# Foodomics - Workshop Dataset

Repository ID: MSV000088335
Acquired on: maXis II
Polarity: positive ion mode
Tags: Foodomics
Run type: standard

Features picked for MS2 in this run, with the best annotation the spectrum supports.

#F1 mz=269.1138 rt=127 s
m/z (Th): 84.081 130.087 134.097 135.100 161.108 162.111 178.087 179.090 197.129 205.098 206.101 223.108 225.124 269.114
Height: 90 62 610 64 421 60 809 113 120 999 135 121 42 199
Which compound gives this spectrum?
C12H17N2O5+; most likely C12H16N2O5 as [M+H]+. No structure assigned. (p = 0.99).
Peaks: 269.114 C12H17N2O5+ precursor; 225.124 C11H17N2O3+ loss of CO2; 223.108 C11H15N2O3+ loss of CH2O2; 205.098 C11H13N2O2+ loss of CH2O2 + H2O; 197.129 C10H17N2O2+ loss of C2O3; 178.087 C10H12NO2+ loss of C2H5NO3; 161.108 C10H13N2+; 134.097 C9H12N+; 130.087 C6H12NO2+; 84.081 C5H10N+
Possible structures for C12H16N2O5 [M+H]+ (probability): NC(CCCCn1c(C=O)ccc1C(=O)O)C(=O)O (in silico) 0.18; other 0.82

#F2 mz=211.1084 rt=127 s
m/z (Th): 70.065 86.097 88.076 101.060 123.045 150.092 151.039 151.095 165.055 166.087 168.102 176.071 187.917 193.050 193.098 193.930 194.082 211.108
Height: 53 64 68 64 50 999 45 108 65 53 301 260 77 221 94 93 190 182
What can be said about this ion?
The ion is C10H15N2O3+. (p = 1.00).
Peaks: 211.108 C10H15N2O3+ precursor; 194.082 C10H12NO3+ loss of NH3; 193.098 C10H13N2O2+ loss of H2O; 176.071 C10H10NO2+ loss of H2O + NH3; 168.102 C9H14NO2+ loss of HNCO; 166.087 C9H12NO2+ loss of CH3NO; 165.055 C9H9O3+ loss of CH6N2; 151.039 C8H7O3+ loss of C2H8N2; 150.092 C9H12NO+ loss of CH3NO2; 123.045 C7H7O2+ loss of C3H8N2O; 101.060 C5H9O2+; 88.076 C4H10NO+; 86.097 C5H12N+; 70.065 C4H8N+

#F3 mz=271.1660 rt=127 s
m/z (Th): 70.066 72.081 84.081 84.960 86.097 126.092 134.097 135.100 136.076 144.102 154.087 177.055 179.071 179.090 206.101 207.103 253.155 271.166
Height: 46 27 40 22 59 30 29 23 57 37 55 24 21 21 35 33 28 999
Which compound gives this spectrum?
C13H23N2O4+; most likely C13H22N2O4 as [M+H]+. No structure assigned. (p = 0.80).
Peaks: 271.166 C13H23N2O4+ precursor; 253.155 C13H21N2O3+ loss of H2O; 207.103 C12H15O3+ loss of CH8N2O; 179.071 C10H11O3+ loss of C3H12N2O; 154.087 C8H12NO2+; 144.102 C7H14NO2+; 136.076 C8H10NO+; 134.097 C9H12N+; 126.092 C7H12NO+; 86.097 C5H12N+; 84.081 C5H10N+; 72.081 C4H10N+; 70.066 C4H8N+

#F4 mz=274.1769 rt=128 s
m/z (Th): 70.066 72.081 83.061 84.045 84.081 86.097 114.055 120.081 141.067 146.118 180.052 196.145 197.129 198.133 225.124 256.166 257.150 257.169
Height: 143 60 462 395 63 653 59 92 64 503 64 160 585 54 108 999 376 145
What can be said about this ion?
C12H24N3O4+; most likely C12H23N3O4 as [M+H]+. No structure assigned. (p = 0.97).
Peaks: 257.150 C12H21N2O4+ loss of NH3; 256.166 C12H22N3O3+ loss of H2O; 225.124 C11H17N2O3+ loss of CH7NO; 197.129 C10H17N2O2+ loss of C2H7NO2; 196.145 C10H18N3O+ loss of C2H6O3; 146.118 C7H16NO2+; 141.067 C6H9N2O2+; 120.081 C8H10N+; 114.055 C5H8NO2+; 86.097 C5H12N+; 84.081 C5H10N+; 84.045 C4H6NO+; 83.061 C4H7N2+; 72.081 C4H10N+; 70.066 C4H8N+
Possible structures for C12H23N3O4 [M+H]+ (probability): COC(=O)C(CC(C)C)NC(=O)C(N)CCC(N)=O (in silico) 0.18; other 0.82

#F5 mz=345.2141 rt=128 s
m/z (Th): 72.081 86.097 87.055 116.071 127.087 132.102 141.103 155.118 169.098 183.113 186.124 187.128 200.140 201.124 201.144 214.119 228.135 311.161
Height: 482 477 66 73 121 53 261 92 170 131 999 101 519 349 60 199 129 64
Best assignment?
C15H29N4O5+; most likely C15H28N4O5 as [M+H]+. No structure assigned. (p = 1.00).
Peaks: 228.135 C10H18N3O3+; 214.119 C9H16N3O3+; 201.124 C9H17N2O3+; 200.140 C9H18N3O2+; 186.124 C8H16N3O2+; 183.113 C9H15N2O2+; 169.098 C8H13N2O2+; 155.118 C8H15N2O+; 141.103 C7H13N2O+; 132.102 C6H14NO2+; 127.087 C6H11N2O+; 116.071 C5H10NO2+; 87.055 C3H7N2O+; 86.097 C5H12N+; 72.081 C4H10N+

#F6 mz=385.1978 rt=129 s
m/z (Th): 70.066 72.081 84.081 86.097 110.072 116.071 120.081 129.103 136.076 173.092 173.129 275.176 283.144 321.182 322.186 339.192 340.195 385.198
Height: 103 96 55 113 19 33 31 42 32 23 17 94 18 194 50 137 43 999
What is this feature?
Formula only (level 4): C18H28N2O7, [M+H]+.
Peaks: 385.198 C18H29N2O7+ precursor; 339.192 C17H27N2O5+ loss of CH2O2; 321.182 C17H25N2O4+ loss of CH2O2 + H2O; 283.144 C17H19N2O2+; 275.176 C16H23N2O2+; 173.129 C8H17N2O2+; 173.092 C7H13N2O3+; 136.076 C8H10NO+; 129.103 C6H13N2O+; 120.081 C8H10N+; 116.071 C5H10NO2+; 86.097 C5H12N+; 84.081 C5H10N+; 72.081 C4H10N+; 70.066 C4H8N+

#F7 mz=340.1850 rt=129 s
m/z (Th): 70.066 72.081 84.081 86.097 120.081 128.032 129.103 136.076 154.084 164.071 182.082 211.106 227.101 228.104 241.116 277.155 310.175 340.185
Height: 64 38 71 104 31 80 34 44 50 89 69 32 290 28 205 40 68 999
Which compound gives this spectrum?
C14H27N3NaO5+; most likely C14H27N3O5 as [M+Na]+. No structure assigned. (p = 0.93).
Peaks: 340.185 C14H27N3NaO5+ precursor; 310.175 C13H25N3NaO4+ loss of CH2O; 241.116 C9H18N2NaO4+ loss of C5H9NO; 227.101 C8H16N2NaO4+; 211.106 C8H16N2NaO3+; 182.082 C9H12NO3+; 164.071 C9H10NO2+; 154.084 C6H13NNaO2+; 136.076 C8H10NO+; 129.103 C6H13N2O+; 128.032 C3H7NNaO3+; 120.081 C8H10N+; 86.097 C5H12N+; 84.081 C5H10N+; 72.081 C4H10N+; 70.066 C4H8N+

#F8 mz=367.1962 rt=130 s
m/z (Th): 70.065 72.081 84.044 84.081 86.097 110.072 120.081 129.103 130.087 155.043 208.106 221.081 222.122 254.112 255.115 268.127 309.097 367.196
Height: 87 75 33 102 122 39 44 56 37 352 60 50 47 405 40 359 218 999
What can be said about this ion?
C15H28N4NaO5+; most likely C15H28N4O5 as [M+Na]+. No structure assigned. (p = 0.95).
Peaks: 367.196 C15H28N4NaO5+ precursor; 268.127 C10H19N3NaO4+ loss of C5H9NO; 254.112 C9H17N3NaO4+; 222.122 C9H17N3NaO2+; 221.081 C12H13O4+; 208.106 C8H15N3NaO2+; 155.043 C4H8N2NaO3+; 130.087 C6H12NO2+; 129.103 C6H13N2O+; 120.081 C8H10N+; 110.072 C5H8N3+; 86.097 C5H12N+; 84.081 C5H10N+; 84.044 C4H6NO+; 72.081 C4H10N+; 70.065 C4H8N+

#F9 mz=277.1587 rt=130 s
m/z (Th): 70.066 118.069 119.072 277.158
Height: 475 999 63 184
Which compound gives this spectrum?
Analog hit: Met-Leu | CSCCC(N)C(=O)NC(CC(C)C)C(=O)O | [M+H]+ | delta +14.0157 | +CH2. So [M+H]+ of C12H24N2O3S. Likely change: one more CH2 (methylated form or homolog).
Peaks: 277.158 C12H25N2O3S+ precursor; 118.069 C5H12NS+; 70.066 C4H8N+

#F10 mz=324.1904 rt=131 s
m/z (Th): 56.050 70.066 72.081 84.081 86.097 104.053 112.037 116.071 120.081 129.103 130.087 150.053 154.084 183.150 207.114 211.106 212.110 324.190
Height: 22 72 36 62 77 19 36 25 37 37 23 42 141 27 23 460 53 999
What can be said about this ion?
C14H27N3NaO4+; most likely C14H27N3O4 as [M+Na]+. No structure assigned. (p = 0.93).
Peaks: 324.190 C14H27N3NaO4+ precursor; 211.106 C8H16N2NaO3+; 207.114 C11H15N2O2+; 183.150 C10H19N2O+; 154.084 C6H13NNaO2+; 150.053 C6H9NNaO2+; 130.087 C6H12NO2+; 129.103 C6H13N2O+; 120.081 C8H10N+; 116.071 C5H10NO2+; 112.037 C3H7NNaO2+; 86.097 C5H12N+; 84.081 C5H10N+; 72.081 C4H10N+; 70.066 C4H8N+; 56.050 C3H6N+

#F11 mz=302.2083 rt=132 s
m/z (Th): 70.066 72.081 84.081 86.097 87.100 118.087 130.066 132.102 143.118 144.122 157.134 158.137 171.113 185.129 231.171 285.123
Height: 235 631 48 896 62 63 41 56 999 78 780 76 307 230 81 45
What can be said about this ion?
C14H28N3O4+; most likely C14H27N3O4 as [M+H]+. No structure assigned. (p = 1.00).
Peaks: 231.171 C11H23N2O3+ loss of C3H5NO; 185.129 C9H17N2O2+; 171.113 C8H15N2O2+; 157.134 C8H17N2O+; 143.118 C7H15N2O+; 132.102 C6H14NO2+; 130.066 C9H8N+; 118.087 C5H12NO2+; 86.097 C5H12N+; 84.081 C5H10N+; 72.081 C4H10N+; 70.066 C4H8N+

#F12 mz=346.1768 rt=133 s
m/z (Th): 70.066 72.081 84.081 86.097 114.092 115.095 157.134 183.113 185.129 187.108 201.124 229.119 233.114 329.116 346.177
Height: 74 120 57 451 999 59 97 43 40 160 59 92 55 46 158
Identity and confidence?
The ion is C18H24N3O4+. (p = 0.92).
Peaks: 346.177 C18H24N3O4+ precursor; 229.119 C10H17N2O4+; 201.124 C9H17N2O3+; 187.108 C8H15N2O3+; 185.129 C9H17N2O2+; 183.113 C9H15N2O2+; 157.134 C8H17N2O+; 114.092 C6H12NO+; 86.097 C5H12N+; 84.081 C5H10N+; 72.081 C4H10N+; 70.066 C4H8N+

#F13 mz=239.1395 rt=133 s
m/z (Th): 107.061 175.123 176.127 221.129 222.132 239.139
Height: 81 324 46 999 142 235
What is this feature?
C12H19N2O3+; most likely C12H18N2O3 as [M+H]+. No structure assigned. (p = 0.98).
Peaks: 239.139 C12H19N2O3+ precursor; 221.129 C12H17N2O2+ loss of H2O; 175.123 C11H15N2+ loss of CH2O2 + H2O; 107.061 C6H7N2+

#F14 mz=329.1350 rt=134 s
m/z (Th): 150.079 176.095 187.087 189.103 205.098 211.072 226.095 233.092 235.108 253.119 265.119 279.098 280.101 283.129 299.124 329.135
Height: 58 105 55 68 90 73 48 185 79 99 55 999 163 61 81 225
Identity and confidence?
C14H21N2O7+; most likely C14H20N2O7 as [M+H]+. No structure assigned. (p = 0.96).
Peaks: 329.135 C14H21N2O7+ precursor; 299.124 C13H19N2O6+ loss of CH2O; 283.129 C13H19N2O5+ loss of CH2O2; 279.098 C13H15N2O5+ loss of CH6O2; 265.119 C13H17N2O4+ loss of CH2O2 + H2O; 253.119 C12H17N2O4+ loss of C2H4O3; 235.108 C12H15N2O3+ loss of C2H6O4; 233.092 C12H13N2O3+ loss of C2H8O4; 211.072 C9H11N2O4+; 205.098 C11H13N2O2+; 189.103 C11H13N2O+; 187.087 C11H11N2O+; 176.095 C10H12N2O+•
Possible structures for C14H20N2O7 [M+H]+ (probability): CC=C(NC1=C(OC)C(=NCC(=O)O)CC(O)(CO)C1)C(=O)O 0.21; COC1=C(NC(C(=O)O)C(C)O)C=C(CO)CC1=NCC(=O)O (in silico) 0.07; other 0.72

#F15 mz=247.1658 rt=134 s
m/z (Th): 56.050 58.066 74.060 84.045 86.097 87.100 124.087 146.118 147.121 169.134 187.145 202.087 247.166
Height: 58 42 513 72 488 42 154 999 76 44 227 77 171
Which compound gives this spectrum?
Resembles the [M+H]+ spectrum of Thr-Ile (CCC(C)C(NC(=O)C(N)C(C)O)C(=O)O, m/z 233.1496); the precursor differs by +CH2. Formula C11H22N2O4, [M+H]+. Probably one more CH2 (methylated form or homolog); the site is not known. The scaffold is a hypothesis.
Peaks: 247.166 C11H23N2O4+ precursor; 187.145 C9H19N2O2+ loss of C2H4O2; 169.134 C9H17N2O+ loss of C2H6O3; 146.118 C7H16NO2+; 86.097 C5H12N+; 84.045 C4H6NO+; 74.060 C3H8NO+; 58.066 C3H8N+; 56.050 C3H6N+

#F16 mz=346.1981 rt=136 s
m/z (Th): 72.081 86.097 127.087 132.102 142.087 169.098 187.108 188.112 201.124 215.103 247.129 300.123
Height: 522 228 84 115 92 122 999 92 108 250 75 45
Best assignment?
C15H28N3O6+; most likely C15H27N3O6 as [M+H]+. No structure assigned. (p = 0.98).
Peaks: 247.129 C10H19N2O5+ loss of C5H9NO; 215.103 C9H15N2O4+; 201.124 C9H17N2O3+; 187.108 C8H15N2O3+; 169.098 C8H13N2O2+; 142.087 C7H12NO2+; 132.102 C6H14NO2+; 127.087 C6H11N2O+; 86.097 C5H12N+; 72.081 C4H10N+
Possible structures for C15H27N3O6 [M+H]+ (probability): Val-Asp-Ile, CCC(C)C(NC(=O)C(CC(=O)O)NC(=O)C(N)C(C)C)C(=O)O 0.09; Val-Asp-Leu, CC(C)CC(NC(=O)C(CC(=O)O)NC(=O)C(N)C(C)C)C(=O)O 0.07; other 0.84

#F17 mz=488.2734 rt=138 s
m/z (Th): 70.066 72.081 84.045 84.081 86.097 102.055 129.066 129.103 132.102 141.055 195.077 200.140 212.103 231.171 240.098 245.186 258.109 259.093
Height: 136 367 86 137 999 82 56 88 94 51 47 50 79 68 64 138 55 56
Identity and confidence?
C21H38N5O8+; most likely C21H37N5O8 as [M+H]+. No structure assigned. (p = 0.92).
Peaks: 259.093 C10H15N2O6+; 258.109 C10H16N3O5+; 245.186 C12H25N2O3+; 240.098 C10H14N3O4+; 231.171 C11H23N2O3+; 212.103 C9H14N3O3+; 200.140 C9H18N3O2+; 195.077 C9H11N2O3+; 141.055 C7H9O3+; 132.102 C6H14NO2+; 129.103 C6H13N2O+; 129.066 C5H9N2O2+; 102.055 C4H8NO2+; 86.097 C5H12N+; 84.081 C5H10N+; 84.045 C4H6NO+; 72.081 C4H10N+; 70.066 C4H8N+

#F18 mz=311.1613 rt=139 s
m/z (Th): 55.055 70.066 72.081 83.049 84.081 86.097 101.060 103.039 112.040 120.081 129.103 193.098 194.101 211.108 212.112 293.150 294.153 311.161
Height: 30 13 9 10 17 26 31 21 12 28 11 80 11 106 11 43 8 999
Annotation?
Best ion formula, uncertain: C15H23N2O5+. (p = 0.68).
Peaks: 311.161 C15H23N2O5+ precursor; 293.150 C15H21N2O4+ loss of H2O; 211.108 C10H15N2O3+; 193.098 C10H13N2O2+; 129.103 C6H13N2O+; 120.081 C8H10N+; 112.040 C5H6NO2+; 103.039 C4H7O3+; 101.060 C5H9O2+; 86.097 C5H12N+; 84.081 C5H10N+; 83.049 C5H7O+; 72.081 C4H10N+; 70.066 C4H8N+; 55.055 C4H7+
Possible structures for C15H22N2O5 [M+H]+ (probability): 5-[[3-(4-carboxybutoxy)-2-pyridinyl]amino]pentanoic acid, O=C(O)CCCCNc1ncccc1OCCCCC(=O)O 0.31; O=C(O)CCCCN(CCCCC(=O)O)c1ncccc1O (in silico) 0.03; other 0.66

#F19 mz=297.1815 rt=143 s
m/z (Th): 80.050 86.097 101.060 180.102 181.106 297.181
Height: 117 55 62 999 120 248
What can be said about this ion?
The ion is C15H25N2O4+. Another ion of the same compound would help confirm this. (p = 0.93).
Peaks: 297.181 C15H25N2O4+ precursor; 180.102 C10H14NO2+; 101.060 C5H9O2+; 86.097 C5H12N+; 80.050 C5H6N+

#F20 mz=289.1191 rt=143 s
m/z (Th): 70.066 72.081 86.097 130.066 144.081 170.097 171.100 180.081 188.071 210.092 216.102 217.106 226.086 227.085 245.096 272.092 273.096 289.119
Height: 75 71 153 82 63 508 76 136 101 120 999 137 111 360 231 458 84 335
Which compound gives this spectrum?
C15H17N2O4+; most likely C15H16N2O4 as [M+H]+. No structure assigned. (p = 0.97).
Peaks: 289.119 C15H17N2O4+ precursor; 272.092 C15H14NO4+ loss of NH3; 226.086 C14H12NO2+ loss of CH5NO2; 216.102 C13H14NO2+ loss of C2H3NO2; 210.092 C14H12NO+ loss of CH5NO3; 188.071 C11H10NO2+; 180.081 C13H10N+; 170.097 C12H12N+; 144.081 C10H10N+; 130.066 C9H8N+; 86.097 C5H12N+; 72.081 C4H10N+; 70.066 C4H8N+
Possible structures for C15H16N2O4 [M+H]+ (probability): O=C(O)CCC1NC(C(=O)O)Cc2c1[nH]c1ccccc21 0.50; O=C(O)CCC1(C(=O)O)NCCc2c1[nH]c1ccccc21 0.05; other 0.45

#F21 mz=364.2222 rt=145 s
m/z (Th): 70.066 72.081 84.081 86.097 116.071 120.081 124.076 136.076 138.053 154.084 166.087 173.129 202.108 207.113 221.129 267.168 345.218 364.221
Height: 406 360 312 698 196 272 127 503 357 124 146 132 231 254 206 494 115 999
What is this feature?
C17H31N3NaO4+; most likely C17H31N3O4 as [M+Na]+. No structure assigned. (p = 0.94).
Peaks: 364.221 C17H31N3NaO4+ precursor; 267.168 C12H24N2NaO3+ loss of C5H7NO; 221.129 C12H17N2O2+; 207.113 C11H15N2O2+; 202.108 C9H16NO4+; 173.129 C8H17N2O2+; 166.087 C9H12NO2+; 154.084 C6H13NNaO2+; 138.053 C5H9NNaO2+; 136.076 C8H10NO+; 124.076 C7H10NO+; 120.081 C8H10N+; 116.071 C5H10NO2+; 86.097 C5H12N+; 84.081 C5H10N+; 72.081 C4H10N+; 70.066 C4H8N+

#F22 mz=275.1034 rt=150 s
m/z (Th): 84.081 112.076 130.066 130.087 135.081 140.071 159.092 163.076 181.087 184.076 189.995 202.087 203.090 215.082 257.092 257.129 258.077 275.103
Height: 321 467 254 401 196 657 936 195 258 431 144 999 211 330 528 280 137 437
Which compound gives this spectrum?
Level 4: C14H14N2O4 | [M+H]+.
Peaks: 275.103 C14H15N2O4+ precursor; 258.077 C14H12NO4+ loss of NH3; 257.092 C14H13N2O3+ loss of H2O; 215.082 C12H11N2O2+ loss of C2H4O2; 202.087 C12H12NO2+ loss of C2H3NO2; 184.076 C12H10NO+ loss of C2H5NO3; 181.087 C10H13O3+ loss of C4H2N2O; 163.076 C10H11O2+; 159.092 C10H11N2+; 140.071 C7H10NO2+; 135.081 C9H11O+; 130.066 C9H8N+; 112.076 C6H10NO+; 84.081 C5H10N+

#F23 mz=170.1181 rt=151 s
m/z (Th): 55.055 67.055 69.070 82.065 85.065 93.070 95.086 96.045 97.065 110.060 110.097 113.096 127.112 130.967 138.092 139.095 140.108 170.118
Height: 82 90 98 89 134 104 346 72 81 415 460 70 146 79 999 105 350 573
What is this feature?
The ion is C9H16NO2+. (p = 1.00).
Peaks: 170.118 C9H16NO2+ precursor; 140.108 C8H14NO+ loss of CH2O; 138.092 C8H12NO+ loss of CH4O; 127.112 C8H15O+ loss of HNCO; 113.096 C7H13O+ loss of C2H3NO; 110.097 C7H12N+ loss of C2H4O2; 110.060 C6H8NO+ loss of C3H8O; 97.065 C6H9O+ loss of C3H7NO; 96.045 C5H6NO+ loss of C4H10O; 95.086 C7H11+ loss of C2H5NO2; 93.070 C7H9+ loss of C2H7NO2; 85.065 C5H9O+ loss of C4H7NO; 82.065 C5H8N+ loss of C4H8O2; 69.070 C5H9+; 67.055 C5H7+; 55.055 C4H7+

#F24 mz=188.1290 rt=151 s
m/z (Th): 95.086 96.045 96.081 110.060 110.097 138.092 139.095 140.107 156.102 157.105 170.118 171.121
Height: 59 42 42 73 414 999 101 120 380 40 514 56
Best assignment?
C9H18NO3+; most likely C9H17NO3 as [M+H]+. No structure assigned. (p = 0.99).
Peaks: 170.118 C9H16NO2+ loss of H2O; 156.102 C8H14NO2+ loss of CH4O; 140.107 C8H14NO+ loss of CH4O2; 138.092 C8H12NO+ loss of CH6O2; 110.097 C7H12N+ loss of C2H6O3; 110.060 C6H8NO+ loss of C3H10O2; 96.081 C6H10N+ loss of C3H8O3; 96.045 C5H6NO+ loss of C4H12O2; 95.086 C7H11+ loss of C2H7NO3

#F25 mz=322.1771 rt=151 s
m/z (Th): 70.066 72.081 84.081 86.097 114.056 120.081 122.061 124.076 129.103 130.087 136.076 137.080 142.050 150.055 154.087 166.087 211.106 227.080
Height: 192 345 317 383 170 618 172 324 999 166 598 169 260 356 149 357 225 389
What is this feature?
C16H24N3O4+; most likely C16H23N3O4 as [M+H]+. No structure assigned. (p = 0.97).
Peaks: 166.087 C9H12NO2+; 154.087 C8H12NO2+; 150.055 C8H8NO2+; 142.050 C6H8NO3+; 136.076 C8H10NO+; 130.087 C6H12NO2+; 129.103 C6H13N2O+; 124.076 C7H10NO+; 122.061 C7H8NO+; 120.081 C8H10N+; 114.056 C5H8NO2+; 86.097 C5H12N+; 84.081 C5H10N+; 72.081 C4H10N+; 70.066 C4H8N+

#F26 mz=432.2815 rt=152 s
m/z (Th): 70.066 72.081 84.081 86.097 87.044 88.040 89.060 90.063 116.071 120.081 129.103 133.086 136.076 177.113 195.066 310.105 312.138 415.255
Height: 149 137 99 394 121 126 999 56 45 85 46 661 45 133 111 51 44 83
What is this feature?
The ion is C18H42NO10+. Class: Organooxygen compounds. (p = 1.00).
Peaks: 415.255 C18H39O10+ loss of NH3; 195.066 C10H11O4+; 177.113 C8H17O4+; 133.086 C6H13O3+; 89.060 C4H9O2+; 87.044 C4H7O2+

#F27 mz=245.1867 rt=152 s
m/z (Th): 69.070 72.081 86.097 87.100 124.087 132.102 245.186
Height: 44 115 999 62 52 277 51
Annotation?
Putatively H-Leu-Ile-OH (C12H24N2O3, [M+H]+): CCC(C)C(NC(=O)C(N)CC(C)C)C(=O)O Isomers are not excluded.
Peaks: 245.186 C12H25N2O3+ precursor; 132.102 C6H14NO2+; 86.097 C5H12N+; 72.081 C4H10N+; 69.070 C5H9+

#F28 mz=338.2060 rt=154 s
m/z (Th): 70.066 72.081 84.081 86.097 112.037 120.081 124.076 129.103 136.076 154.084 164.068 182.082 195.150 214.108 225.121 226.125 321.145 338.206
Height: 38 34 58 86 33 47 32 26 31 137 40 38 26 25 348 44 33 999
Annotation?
C15H29N3NaO4+; most likely C15H29N3O4 as [M+Na]+. No structure assigned. (p = 0.92).
Peaks: 338.206 C15H29N3NaO4+ precursor; 225.121 C9H18N2NaO3+; 214.108 C10H16NO4+; 195.150 C11H19N2O+; 182.082 C9H12NO3+; 164.068 C7H11NNaO2+; 154.084 C6H13NNaO2+; 136.076 C8H10NO+; 129.103 C6H13N2O+; 124.076 C7H10NO+; 120.081 C8H10N+; 112.037 C3H7NNaO2+; 86.097 C5H12N+; 84.081 C5H10N+; 72.081 C4H10N+; 70.066 C4H8N+

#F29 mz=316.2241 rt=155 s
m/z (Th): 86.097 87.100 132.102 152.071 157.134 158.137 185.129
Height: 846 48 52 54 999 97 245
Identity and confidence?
C15H30N3O4+; most likely C15H29N3O4 as [M+H]+. No structure assigned. (p = 1.00).
Peaks: 185.129 C9H17N2O2+; 157.134 C8H17N2O+; 152.071 C8H10NO2+; 132.102 C6H14NO2+; 86.097 C5H12N+
Possible structures for C15H29N3O4 [M+H]+ (probability): Ala-Ile-Ile, CCC(C)C(NC(=O)C(NC(=O)C(C)N)C(C)CC)C(=O)O 0.08; Ala-Ile-Leu, CCC(C)C(NC(=O)C(C)N)C(=O)NC(CC(C)C)C(=O)O 0.06; Ala-Leu-Ile, CCC(C)C(NC(=O)C(CC(C)C)NC(=O)C(C)N)C(=O)O 0.05; Ala-Leu-Leu, CC(C)CC(NC(=O)C(CC(C)C)NC(=O)C(C)N)C(=O)O 0.03; other 0.78
